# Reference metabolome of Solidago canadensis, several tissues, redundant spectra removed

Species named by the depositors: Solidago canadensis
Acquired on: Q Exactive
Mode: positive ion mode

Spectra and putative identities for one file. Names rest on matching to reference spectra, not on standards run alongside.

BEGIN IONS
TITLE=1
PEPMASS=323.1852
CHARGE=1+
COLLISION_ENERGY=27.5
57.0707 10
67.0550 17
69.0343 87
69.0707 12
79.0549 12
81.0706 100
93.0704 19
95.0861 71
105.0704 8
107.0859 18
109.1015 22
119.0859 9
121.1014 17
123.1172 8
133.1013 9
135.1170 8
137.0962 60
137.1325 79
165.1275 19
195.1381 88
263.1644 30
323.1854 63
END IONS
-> Ion formula C18H27O5+; adduct and structure open.
Peak formulas, by exact mass: m/z 323.1854 C18H27O5+ precursor; m/z 263.1644 C16H23O3+; m/z 195.1381 C12H19O2+; m/z 165.1275 C11H17O+; m/z 137.1325 C10H17+; m/z 137.0962 C9H13O+; m/z 135.1170 C10H15+; m/z 133.1013 C10H13+; m/z 123.1172 C9H15+; m/z 121.1014 C9H13+; m/z 119.0859 C9H11+; m/z 109.1015 C8H13+; m/z 107.0859 C8H11+; m/z 105.0704 C8H9+; m/z 95.0861 C7H11+; m/z 93.0704 C7H9+; m/z 81.0706 C6H9+; m/z 79.0549 C6H7+; m/z 69.0707 C5H9+; m/z 69.0343 C4H5O+; m/z 67.0550 C5H7+; m/z 57.0707 C4H9+

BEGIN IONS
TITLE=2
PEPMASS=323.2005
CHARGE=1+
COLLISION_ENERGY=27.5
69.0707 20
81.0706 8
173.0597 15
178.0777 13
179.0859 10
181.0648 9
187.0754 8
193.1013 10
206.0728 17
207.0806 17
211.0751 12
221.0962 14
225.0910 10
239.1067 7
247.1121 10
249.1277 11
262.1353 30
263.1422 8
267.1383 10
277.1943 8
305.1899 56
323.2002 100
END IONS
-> Ion formula C22H27O2+; adduct and structure open.
Peak formulas, by exact mass: m/z 323.2002 C22H27O2+ precursor; m/z 305.1899 C22H25O+; m/z 267.1383 C18H19O2+; m/z 262.1353 C19H18O+•; m/z 249.1277 C18H17O+; m/z 239.1067 C16H15O2+; m/z 225.0910 C15H13O2+; m/z 221.0962 C16H13O+; m/z 211.0751 C14H11O2+; m/z 207.0806 C15H11O+; m/z 206.0728 C15H10O+•; m/z 193.1013 C15H13+; m/z 187.0754 C12H11O2+; m/z 181.0648 C13H9O+; m/z 179.0859 C14H11+; m/z 178.0777 C14H10+•; m/z 173.0597 C11H9O2+; m/z 81.0706 C6H9+; m/z 69.0707 C5H9+

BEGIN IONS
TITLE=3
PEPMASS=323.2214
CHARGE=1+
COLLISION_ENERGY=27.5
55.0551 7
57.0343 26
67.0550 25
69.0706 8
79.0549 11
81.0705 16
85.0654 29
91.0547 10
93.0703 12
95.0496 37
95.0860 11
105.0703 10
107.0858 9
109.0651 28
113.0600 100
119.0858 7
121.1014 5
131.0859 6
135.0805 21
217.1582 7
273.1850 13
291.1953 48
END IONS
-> Ion formula C19H31O4+; adduct and structure open.
Peak formulas, by exact mass: m/z 291.1953 C18H27O3+; m/z 273.1850 C18H25O2+; m/z 135.0805 C9H11O+; m/z 131.0859 C10H11+; m/z 121.1014 C9H13+; m/z 119.0858 C9H11+; m/z 113.0600 C6H9O2+; m/z 109.0651 C7H9O+; m/z 107.0858 C8H11+; m/z 105.0703 C8H9+; m/z 95.0860 C7H11+; m/z 95.0496 C6H7O+; m/z 93.0703 C7H9+; m/z 91.0547 C7H7+; m/z 85.0654 C5H9O+; m/z 81.0705 C6H9+; m/z 79.0549 C6H7+; m/z 69.0706 C5H9+; m/z 67.0550 C5H7+; m/z 57.0343 C3H5O+; m/z 55.0551 C4H7+

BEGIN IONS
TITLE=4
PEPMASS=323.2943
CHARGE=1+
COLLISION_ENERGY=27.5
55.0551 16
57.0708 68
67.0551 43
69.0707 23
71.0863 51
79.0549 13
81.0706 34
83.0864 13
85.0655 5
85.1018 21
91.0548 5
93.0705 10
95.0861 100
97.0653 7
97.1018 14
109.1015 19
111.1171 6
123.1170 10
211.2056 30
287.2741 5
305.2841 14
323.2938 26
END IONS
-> Ion formula C21H39O2+; adduct and structure open.
Peak formulas, by exact mass: m/z 323.2938 C21H39O2+ precursor; m/z 305.2841 C21H37O+; m/z 287.2741 C21H35+; m/z 211.2056 C14H27O+; m/z 123.1170 C9H15+; m/z 111.1171 C8H15+; m/z 109.1015 C8H13+; m/z 97.1018 C7H13+; m/z 97.0653 C6H9O+; m/z 95.0861 C7H11+; m/z 93.0705 C7H9+; m/z 91.0548 C7H7+; m/z 85.1018 C6H13+; m/z 85.0655 C5H9O+; m/z 83.0864 C6H11+; m/z 81.0706 C6H9+; m/z 79.0549 C6H7+; m/z 71.0863 C5H11+; m/z 69.0707 C5H9+; m/z 67.0551 C5H7+; m/z 57.0708 C4H9+; m/z 55.0551 C4H7+

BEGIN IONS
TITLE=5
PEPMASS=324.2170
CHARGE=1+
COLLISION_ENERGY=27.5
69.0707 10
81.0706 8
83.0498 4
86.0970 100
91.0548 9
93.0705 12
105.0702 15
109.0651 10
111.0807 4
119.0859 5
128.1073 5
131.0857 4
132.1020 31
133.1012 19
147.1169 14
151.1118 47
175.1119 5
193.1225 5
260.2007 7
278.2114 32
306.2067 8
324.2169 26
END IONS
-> JA-L-Ile, C18H29NO4, [M+H]+, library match (level 2). SMILES CCC=CCC1C(=O)CCC1CC(=O)NC(C(=O)O)C(C)CC No standard was run, so an isomer is possible.
Peak formulas, by exact mass: m/z 324.2169 C18H30NO4+ precursor; m/z 306.2067 C18H28NO3+; m/z 278.2114 C17H28NO2+; m/z 260.2007 C17H26NO+; m/z 193.1225 C12H17O2+; m/z 175.1119 C12H15O+; m/z 151.1118 C10H15O+; m/z 147.1169 C11H15+; m/z 133.1012 C10H13+; m/z 132.1020 C6H14NO2+; m/z 131.0857 C10H11+; m/z 128.1073 C7H14NO+; m/z 119.0859 C9H11+; m/z 111.0807 C7H11O+; m/z 109.0651 C7H9O+; m/z 105.0702 C8H9+; m/z 93.0705 C7H9+; m/z 91.0548 C7H7+; m/z 86.0970 C5H12N+; m/z 83.0498 C5H7O+; m/z 81.0706 C6H9+; m/z 69.0707 C5H9+

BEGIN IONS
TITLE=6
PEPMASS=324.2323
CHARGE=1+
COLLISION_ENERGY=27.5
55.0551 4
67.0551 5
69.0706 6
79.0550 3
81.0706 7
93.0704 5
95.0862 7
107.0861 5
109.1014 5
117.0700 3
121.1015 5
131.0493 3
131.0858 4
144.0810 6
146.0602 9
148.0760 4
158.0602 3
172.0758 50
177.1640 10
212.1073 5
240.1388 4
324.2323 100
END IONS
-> Ion formula probably C22H30NO+.
Peak formulas, by exact mass: m/z 324.2323 C22H30NO+ precursor; m/z 240.1388 C16H18NO+; m/z 212.1073 C14H14NO+; m/z 177.1640 C13H21+; m/z 172.0758 C11H10NO+; m/z 158.0602 C10H8NO+; m/z 148.0760 C9H10NO+; m/z 146.0602 C9H8NO+; m/z 144.0810 C10H10N+; m/z 131.0858 C10H11+; m/z 131.0493 C9H7O+; m/z 121.1015 C9H13+; m/z 117.0700 C9H9+; m/z 109.1014 C8H13+; m/z 107.0861 C8H11+; m/z 95.0862 C7H11+; m/z 93.0704 C7H9+; m/z 81.0706 C6H9+; m/z 79.0550 C6H7+; m/z 69.0706 C5H9+; m/z 67.0551 C5H7+; m/z 55.0551 C4H7+

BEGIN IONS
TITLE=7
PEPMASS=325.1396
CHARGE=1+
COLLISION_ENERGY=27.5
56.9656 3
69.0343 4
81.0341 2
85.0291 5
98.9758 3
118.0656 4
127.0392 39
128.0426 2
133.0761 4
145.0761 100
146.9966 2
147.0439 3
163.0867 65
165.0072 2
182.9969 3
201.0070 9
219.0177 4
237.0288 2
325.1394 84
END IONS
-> Likely formula C15H20N2O6 ([M+H]+, ion C15H21N2O6+).
Peak formulas, by exact mass: m/z 325.1394 C15H21N2O6+ precursor; m/z 163.0867 C9H11N2O+; m/z 145.0761 C9H9N2+; m/z 127.0392 C6H7O3+; m/z 85.0291 C4H5O2+
Possible structures for C15H20N2O6 [M+H]+ (probability): Cc1ccc2nc(COC3OC(CO)C(O)C(O)C3O)[nH]c2c1 (in silico) (0.14); not listed (0.86)

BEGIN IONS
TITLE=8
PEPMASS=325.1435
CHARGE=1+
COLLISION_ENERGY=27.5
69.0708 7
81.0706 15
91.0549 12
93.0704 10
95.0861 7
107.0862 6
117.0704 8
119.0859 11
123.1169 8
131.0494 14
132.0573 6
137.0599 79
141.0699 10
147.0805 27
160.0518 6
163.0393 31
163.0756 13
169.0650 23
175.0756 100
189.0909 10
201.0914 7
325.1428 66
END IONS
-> Ion formula C20H21O4+; adduct and structure open.
Peak formulas, by exact mass: m/z 325.1428 C20H21O4+ precursor; m/z 201.0914 C13H13O2+; m/z 189.0909 C12H13O2+; m/z 175.0756 C11H11O2+; m/z 169.0650 C12H9O+; m/z 163.0756 C10H11O2+; m/z 163.0393 C9H7O3+; m/z 147.0805 C10H11O+; m/z 141.0699 C11H9+; m/z 137.0599 C8H9O2+; m/z 131.0494 C9H7O+; m/z 123.1169 C9H15+; m/z 119.0859 C9H11+; m/z 117.0704 C9H9+; m/z 107.0862 C8H11+; m/z 95.0861 C7H11+; m/z 93.0704 C7H9+; m/z 91.0549 C7H7+; m/z 81.0706 C6H9+; m/z 69.0708 C5H9+

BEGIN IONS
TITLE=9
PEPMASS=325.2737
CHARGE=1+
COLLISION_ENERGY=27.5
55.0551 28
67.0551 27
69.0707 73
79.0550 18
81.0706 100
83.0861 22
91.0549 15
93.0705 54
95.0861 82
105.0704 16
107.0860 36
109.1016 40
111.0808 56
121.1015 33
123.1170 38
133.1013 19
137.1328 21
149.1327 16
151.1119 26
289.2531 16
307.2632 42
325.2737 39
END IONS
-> Ion formula C20H37O3+; adduct and structure open.
Peak formulas, by exact mass: m/z 325.2737 C20H37O3+ precursor; m/z 307.2632 C20H35O2+; m/z 289.2531 C20H33O+; m/z 151.1119 C10H15O+; m/z 149.1327 C11H17+; m/z 137.1328 C10H17+; m/z 133.1013 C10H13+; m/z 123.1170 C9H15+; m/z 121.1015 C9H13+; m/z 111.0808 C7H11O+; m/z 109.1016 C8H13+; m/z 107.0860 C8H11+; m/z 105.0704 C8H9+; m/z 95.0861 C7H11+; m/z 93.0705 C7H9+; m/z 91.0549 C7H7+; m/z 83.0861 C6H11+; m/z 81.0706 C6H9+; m/z 79.0550 C6H7+; m/z 69.0707 C5H9+; m/z 67.0551 C5H7+; m/z 55.0551 C4H7+

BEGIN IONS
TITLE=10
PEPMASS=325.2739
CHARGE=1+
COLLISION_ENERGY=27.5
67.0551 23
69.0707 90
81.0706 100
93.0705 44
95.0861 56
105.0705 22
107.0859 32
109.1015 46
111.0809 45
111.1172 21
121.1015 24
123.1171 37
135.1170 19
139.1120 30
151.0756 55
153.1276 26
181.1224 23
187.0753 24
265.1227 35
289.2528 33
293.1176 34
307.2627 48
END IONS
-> Ion formula C20H37O3+; adduct and structure open.
Peak formulas, by exact mass: m/z 307.2627 C20H35O2+; m/z 289.2528 C20H33O+; m/z 181.1224 C11H17O2+; m/z 153.1276 C10H17O+; m/z 151.0756 C9H11O2+; m/z 139.1120 C9H15O+; m/z 135.1170 C10H15+; m/z 123.1171 C9H15+; m/z 121.1015 C9H13+; m/z 111.1172 C8H15+; m/z 111.0809 C7H11O+; m/z 109.1015 C8H13+; m/z 107.0859 C8H11+; m/z 105.0705 C8H9+; m/z 95.0861 C7H11+; m/z 93.0705 C7H9+; m/z 81.0706 C6H9+; m/z 69.0707 C5H9+; m/z 67.0551 C5H7+

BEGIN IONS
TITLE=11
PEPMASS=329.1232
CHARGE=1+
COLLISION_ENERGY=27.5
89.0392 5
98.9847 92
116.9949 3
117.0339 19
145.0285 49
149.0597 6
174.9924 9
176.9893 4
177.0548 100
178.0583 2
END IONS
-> Likely formula C15H20O8 ([M+H]+, ion C15H21O8+).
Peak formulas, by exact mass: m/z 177.0548 C10H9O3+; m/z 149.0597 C9H9O2+; m/z 145.0285 C9H5O2+; m/z 117.0339 C8H5O+; m/z 89.0392 C7H5+
Possible structures for C15H20O8 [M+H]+ (probability): COc1cc(C=CC(=O)OCC(O)C(O)C(O)CO)ccc1O (in silico) (0.20); not listed (0.80)

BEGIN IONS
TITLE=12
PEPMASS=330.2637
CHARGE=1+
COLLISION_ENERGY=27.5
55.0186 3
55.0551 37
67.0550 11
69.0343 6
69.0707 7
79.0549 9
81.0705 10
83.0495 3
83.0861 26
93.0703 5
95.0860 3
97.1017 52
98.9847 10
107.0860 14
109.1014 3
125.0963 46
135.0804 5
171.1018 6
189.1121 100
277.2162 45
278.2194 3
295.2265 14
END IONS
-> Likely formula C18H32O4 ([M+NH4]+, ion C18H36NO4+). Class: Fatty Acyls.
Peak formulas, by exact mass: m/z 295.2265 C18H31O3+; m/z 277.2162 C18H29O2+; m/z 189.1121 C9H17O4+; m/z 171.1018 C9H15O3+; m/z 135.0804 C9H11O+; m/z 125.0963 C8H13O+; m/z 107.0860 C8H11+; m/z 97.1017 C7H13+; m/z 93.0703 C7H9+; m/z 83.0861 C6H11+; m/z 81.0705 C6H9+; m/z 79.0549 C6H7+; m/z 69.0707 C5H9+; m/z 69.0343 C4H5O+; m/z 67.0550 C5H7+; m/z 55.0551 C4H7+

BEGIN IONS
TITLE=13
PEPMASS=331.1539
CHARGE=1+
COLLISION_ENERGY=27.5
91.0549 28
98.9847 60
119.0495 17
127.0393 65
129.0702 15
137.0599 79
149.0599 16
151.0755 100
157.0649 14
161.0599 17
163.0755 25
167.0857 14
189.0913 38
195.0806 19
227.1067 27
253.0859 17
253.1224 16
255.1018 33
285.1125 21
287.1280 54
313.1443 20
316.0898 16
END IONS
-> Ion formula C19H23O5+; adduct and structure open.
Peak formulas, by exact mass: m/z 313.1443 C19H21O4+; m/z 287.1280 C17H19O4+; m/z 285.1125 C17H17O4+; m/z 255.1018 C16H15O3+; m/z 253.1224 C17H17O2+; m/z 253.0859 C16H13O3+; m/z 227.1067 C15H15O2+; m/z 195.0806 C14H11O+; m/z 189.0913 C12H13O2+; m/z 167.0857 C13H11+; m/z 163.0755 C10H11O2+; m/z 161.0599 C10H9O2+; m/z 157.0649 C11H9O+; m/z 151.0755 C9H11O2+; m/z 149.0599 C9H9O2+; m/z 137.0599 C8H9O2+; m/z 129.0702 C10H9+; m/z 127.0393 C6H7O3+; m/z 119.0495 C8H7O+; m/z 91.0549 C7H7+

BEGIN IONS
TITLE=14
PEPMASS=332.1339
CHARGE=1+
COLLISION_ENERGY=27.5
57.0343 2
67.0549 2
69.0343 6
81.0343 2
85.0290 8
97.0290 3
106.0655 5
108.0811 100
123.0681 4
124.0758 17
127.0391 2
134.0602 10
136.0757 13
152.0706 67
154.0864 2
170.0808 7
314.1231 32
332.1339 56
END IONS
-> Ion formula C14H22NO8+; adduct and structure open.
Peak formulas, by exact mass: m/z 332.1339 C14H22NO8+ precursor; m/z 314.1231 C14H20NO7+; m/z 170.0808 C8H12NO3+; m/z 152.0706 C8H10NO2+; m/z 136.0757 C8H10NO+; m/z 134.0602 C8H8NO+; m/z 124.0758 C7H10NO+; m/z 108.0811 C7H10N+; m/z 106.0655 C7H8N+; m/z 85.0290 C4H5O2+; m/z 69.0343 C4H5O+

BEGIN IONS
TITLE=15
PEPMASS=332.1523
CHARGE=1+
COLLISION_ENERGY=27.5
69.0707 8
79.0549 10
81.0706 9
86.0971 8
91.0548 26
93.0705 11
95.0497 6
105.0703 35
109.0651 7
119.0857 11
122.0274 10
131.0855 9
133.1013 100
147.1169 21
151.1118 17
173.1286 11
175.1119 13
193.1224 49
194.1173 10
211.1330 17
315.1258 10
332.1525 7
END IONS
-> Ion formula C15H26NO5S+; adduct and structure open.
Peak formulas, by exact mass: m/z 332.1525 C15H26NO5S+ precursor; m/z 315.1258 C15H23O5S+; m/z 211.1330 C12H19O3+; m/z 194.1173 C11H16NO2+; m/z 193.1224 C12H17O2+; m/z 175.1119 C12H15O+; m/z 151.1118 C10H15O+; m/z 147.1169 C11H15+; m/z 133.1013 C10H13+; m/z 131.0855 C10H11+; m/z 122.0274 C3H8NO2S+; m/z 119.0857 C9H11+; m/z 109.0651 C7H9O+; m/z 105.0703 C8H9+; m/z 95.0497 C6H7O+; m/z 93.0705 C7H9+; m/z 91.0548 C7H7+; m/z 86.0971 C5H12N+; m/z 81.0706 C6H9+; m/z 79.0549 C6H7+; m/z 69.0707 C5H9+

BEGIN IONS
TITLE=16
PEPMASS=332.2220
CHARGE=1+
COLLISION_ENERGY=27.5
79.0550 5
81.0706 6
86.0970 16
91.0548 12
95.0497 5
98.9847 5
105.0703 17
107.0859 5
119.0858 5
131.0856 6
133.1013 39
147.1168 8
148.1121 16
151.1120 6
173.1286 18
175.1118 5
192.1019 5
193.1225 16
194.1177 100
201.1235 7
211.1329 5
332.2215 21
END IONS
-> Ion formula C20H30NO3+; adduct and structure open.
Peak formulas, by exact mass: m/z 332.2215 C20H30NO3+ precursor; m/z 211.1329 C12H19O3+; m/z 194.1177 C11H16NO2+; m/z 193.1225 C12H17O2+; m/z 192.1019 C11H14NO2+; m/z 175.1118 C12H15O+; m/z 151.1120 C10H15O+; m/z 148.1121 C10H14N+; m/z 147.1168 C11H15+; m/z 133.1013 C10H13+; m/z 131.0856 C10H11+; m/z 119.0858 C9H11+; m/z 107.0859 C8H11+; m/z 105.0703 C8H9+; m/z 95.0497 C6H7O+; m/z 91.0548 C7H7+; m/z 86.0970 C5H12N+; m/z 81.0706 C6H9+; m/z 79.0550 C6H7+

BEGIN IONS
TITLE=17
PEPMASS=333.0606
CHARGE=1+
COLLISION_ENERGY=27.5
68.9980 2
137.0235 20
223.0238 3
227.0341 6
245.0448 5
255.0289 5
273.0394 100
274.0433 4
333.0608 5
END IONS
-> Ion formula C16H13O8+; adduct and structure open.
Peak formulas, by exact mass: m/z 333.0608 C16H13O8+ precursor; m/z 273.0394 C14H9O6+; m/z 245.0448 C13H9O5+; m/z 227.0341 C13H7O4+; m/z 137.0235 C7H5O3+

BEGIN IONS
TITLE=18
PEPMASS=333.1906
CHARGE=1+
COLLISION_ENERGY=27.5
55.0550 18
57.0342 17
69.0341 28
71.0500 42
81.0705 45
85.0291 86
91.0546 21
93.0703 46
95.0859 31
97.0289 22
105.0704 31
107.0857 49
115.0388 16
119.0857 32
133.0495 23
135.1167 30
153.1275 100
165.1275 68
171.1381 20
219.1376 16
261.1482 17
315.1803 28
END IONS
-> Likely formula C16H28O7 ([M+H]+, ion C16H29O7+).
Peak formulas, by exact mass: m/z 315.1803 C16H27O6+; m/z 261.1482 C16H21O3+; m/z 219.1376 C14H19O2+; m/z 171.1381 C10H19O2+; m/z 165.1275 C11H17O+; m/z 153.1275 C10H17O+; m/z 135.1167 C10H15+; m/z 133.0495 C5H9O4+; m/z 119.0857 C9H11+; m/z 115.0388 C5H7O3+; m/z 107.0857 C8H11+; m/z 105.0704 C8H9+; m/z 97.0289 C5H5O2+; m/z 95.0859 C7H11+; m/z 93.0703 C7H9+; m/z 91.0546 C7H7+; m/z 85.0291 C4H5O2+; m/z 81.0705 C6H9+; m/z 71.0500 C4H7O+; m/z 69.0341 C4H5O+; m/z 57.0342 C3H5O+; m/z 55.0550 C4H7+

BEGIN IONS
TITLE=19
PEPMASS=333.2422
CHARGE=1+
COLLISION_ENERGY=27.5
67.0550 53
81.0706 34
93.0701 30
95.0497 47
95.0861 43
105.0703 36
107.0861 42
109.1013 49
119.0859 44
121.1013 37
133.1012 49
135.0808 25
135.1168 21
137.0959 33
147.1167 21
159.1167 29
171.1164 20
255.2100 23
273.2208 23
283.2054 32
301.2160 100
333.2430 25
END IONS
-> Ion formula C21H33O3+; adduct and structure open.
Peak formulas, by exact mass: m/z 333.2430 C21H33O3+ precursor; m/z 301.2160 C20H29O2+; m/z 283.2054 C20H27O+; m/z 171.1164 C13H15+; m/z 159.1167 C12H15+; m/z 147.1167 C11H15+; m/z 137.0959 C9H13O+; m/z 135.1168 C10H15+; m/z 135.0808 C9H11O+; m/z 133.1012 C10H13+; m/z 121.1013 C9H13+; m/z 119.0859 C9H11+; m/z 109.1013 C8H13+; m/z 107.0861 C8H11+; m/z 105.0703 C8H9+; m/z 95.0861 C7H11+; m/z 95.0497 C6H7O+; m/z 93.0701 C7H9+; m/z 81.0706 C6H9+; m/z 67.0550 C5H7+

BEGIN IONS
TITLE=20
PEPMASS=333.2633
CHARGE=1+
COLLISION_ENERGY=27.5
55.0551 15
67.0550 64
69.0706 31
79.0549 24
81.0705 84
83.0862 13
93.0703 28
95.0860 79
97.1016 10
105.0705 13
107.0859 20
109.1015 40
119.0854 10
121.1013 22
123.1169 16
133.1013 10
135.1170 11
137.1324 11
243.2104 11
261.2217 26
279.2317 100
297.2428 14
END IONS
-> Likely formula C18H36O5 ([M+H]+, ion C18H37O5+).
Peak formulas, by exact mass: m/z 297.2428 C18H33O3+; m/z 279.2317 C18H31O2+; m/z 261.2217 C18H29O+; m/z 243.2104 C18H27+; m/z 137.1324 C10H17+; m/z 135.1170 C10H15+; m/z 133.1013 C10H13+; m/z 123.1169 C9H15+; m/z 121.1013 C9H13+; m/z 119.0854 C9H11+; m/z 109.1015 C8H13+; m/z 107.0859 C8H11+; m/z 105.0705 C8H9+; m/z 97.1016 C7H13+; m/z 95.0860 C7H11+; m/z 93.0703 C7H9+; m/z 83.0862 C6H11+; m/z 81.0705 C6H9+; m/z 79.0549 C6H7+; m/z 69.0706 C5H9+; m/z 67.0550 C5H7+; m/z 55.0551 C4H7+
Possible structures for C18H36O5 [M+H]+ (probability): CCCCCC(O)C(O)CC(O)CCCCCCCCC(=O)O (in silico) (0.05); 9,10,13-trihydroxystearic acid, CCCCCC(O)CCC(O)C(O)CCCCCCCC(=O)O (0.04); 9,12,13-trihydroxyoctadecanoic acid, CCCCCC(O)C(O)CCC(O)CCCCCCCC(=O)O (in silico) (0.03); not listed (0.88)
